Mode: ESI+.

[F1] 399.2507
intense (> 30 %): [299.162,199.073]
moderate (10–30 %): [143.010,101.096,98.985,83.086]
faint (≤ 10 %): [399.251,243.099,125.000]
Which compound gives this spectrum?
Composition C18H40O7P+; not identified further. RT 624 s.
Peak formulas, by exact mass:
  399.251 = precursor
  199.073 = C6H16O5P+
  143.010 = C2H8O5P+
  125.000 = C2H6O4P+
  101.096 = C6H13O+
  98.985 = H4O4P+
  83.086 = C6H11+

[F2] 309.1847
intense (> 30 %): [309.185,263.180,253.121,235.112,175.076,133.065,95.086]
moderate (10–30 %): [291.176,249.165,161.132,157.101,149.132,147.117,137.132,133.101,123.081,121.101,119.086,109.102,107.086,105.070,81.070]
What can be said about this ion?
Composition C21H25O2+; not identified further. RT 640 s.
Peak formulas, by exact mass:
  309.185 = precursor
  291.176 = C21H23O+
  263.180 = C20H23+
  249.165 = C19H21+
  235.112 = C17H15O+
  175.076 = C11H11O2+
  161.132 = C12H17+
  149.132 = C11H17+
  147.117 = C11H15+
  137.132 = C10H17+
  133.101 = C10H13+
  133.065 = C9H9O+
  123.081 = C8H11O+
  121.101 = C9H13+
  119.086 = C9H11+
  109.102 = C8H13+
  107.086 = C8H11+
  105.070 = C8H9+
  95.086 = C7H11+
  81.070 = C6H9+

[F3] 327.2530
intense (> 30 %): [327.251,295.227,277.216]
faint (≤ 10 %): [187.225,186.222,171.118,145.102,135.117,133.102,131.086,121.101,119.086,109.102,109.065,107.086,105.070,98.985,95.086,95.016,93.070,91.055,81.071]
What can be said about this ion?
Likely formula C19H34O4 ([M+H]+, ion C19H35O4+). RT 635 s.
Candidates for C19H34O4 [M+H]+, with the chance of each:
  methyl 9,12-dioxooctadecanoate, CCCCCCC(=O)CCC(=O)CCCCCCCC(=O)OC (0.22)
  methyl 8,11-dioxooctadecanoate, CCCCCCCC(=O)CCC(=O)CCCCCCC(=O)OC (0.03)
  none of these (0.75)
Peak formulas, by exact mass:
  327.251 = precursor
  295.227 = C18H31O3+
  277.216 = C18H29O2+
  171.118 = C13H15+
  135.117 = C10H15+
  133.102 = C10H13+
  131.086 = C10H11+
  121.101 = C9H13+
  119.086 = C9H11+
  109.102 = C8H13+
  109.065 = C7H9O+
  107.086 = C8H11+
  105.070 = C8H9+
  95.086 = C7H11+
  93.070 = C7H9+
  91.055 = C7H7+
  81.071 = C6H9+

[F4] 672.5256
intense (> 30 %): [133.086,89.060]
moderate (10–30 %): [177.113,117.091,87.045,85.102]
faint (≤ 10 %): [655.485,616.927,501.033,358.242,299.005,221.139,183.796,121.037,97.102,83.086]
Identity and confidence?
Likely formula C34H70O11 ([M+NH4]+, ion C34H74NO11+). RT 675 s.
Candidates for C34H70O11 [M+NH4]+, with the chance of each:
  CCCCCCCCCCCCCCOCCOCCOCCOCCOCCOCCOCCOCCOCCOCCO (0.50)
  none of these (0.50)
Peak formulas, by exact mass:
  221.139 = C10H21O5+
  177.113 = C8H17O4+
  133.086 = C6H13O3+
  117.091 = C6H13O2+
  97.102 = C7H13+
  89.060 = C4H9O2+
  87.045 = C4H7O2+
  85.102 = C6H13+
  83.086 = C6H11+

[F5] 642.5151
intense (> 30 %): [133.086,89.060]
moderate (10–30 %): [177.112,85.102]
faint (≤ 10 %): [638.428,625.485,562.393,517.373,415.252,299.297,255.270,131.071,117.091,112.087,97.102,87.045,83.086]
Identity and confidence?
Likely formula C33H68O10 ([M+NH4]+, ion C33H72NO10+). RT 690 s.
Candidates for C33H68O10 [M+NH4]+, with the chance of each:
  CCCCCCCCCCCCCCCOCCOCCOCCOCCOCCOCCOCCOCCOCCO (0.51)
  none of these (0.49)
Peak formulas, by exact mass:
  133.086 = C6H13O3+
  117.091 = C6H13O2+
  97.102 = C7H13+
  89.060 = C4H9O2+
  87.045 = C4H7O2+
  85.102 = C6H13+
  83.086 = C6H11+

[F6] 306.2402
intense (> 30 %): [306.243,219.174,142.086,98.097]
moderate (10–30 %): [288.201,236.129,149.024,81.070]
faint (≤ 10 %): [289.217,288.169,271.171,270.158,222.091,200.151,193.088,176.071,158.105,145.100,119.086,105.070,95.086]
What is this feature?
Composition C17H33NNaO2+; not identified further. Another ion of the same compound would help confirm this. RT 616 s.
Peak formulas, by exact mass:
  306.243 = precursor
  219.174 = C15H23O+
  142.086 = C7H12NO2+
  119.086 = C9H11+
  105.070 = C8H9+
  98.097 = C6H12N+
  95.086 = C7H11+
  81.070 = C6H9+

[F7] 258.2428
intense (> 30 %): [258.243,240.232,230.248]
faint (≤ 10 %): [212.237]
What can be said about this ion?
Likely formula C15H31NO2 ([M+H]+, ion C15H32NO2+). RT 624 s.
Peak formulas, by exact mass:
  258.243 = precursor
  240.232 = C15H30NO+
  230.248 = C14H32NO+
  212.237 = C14H30N+

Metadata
Source given for the study: environmental samples
Acquired on: Q Exactive
Preparation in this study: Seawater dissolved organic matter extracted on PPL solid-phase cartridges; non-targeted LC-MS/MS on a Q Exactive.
Extract: PPL solid-phase extraction
Material: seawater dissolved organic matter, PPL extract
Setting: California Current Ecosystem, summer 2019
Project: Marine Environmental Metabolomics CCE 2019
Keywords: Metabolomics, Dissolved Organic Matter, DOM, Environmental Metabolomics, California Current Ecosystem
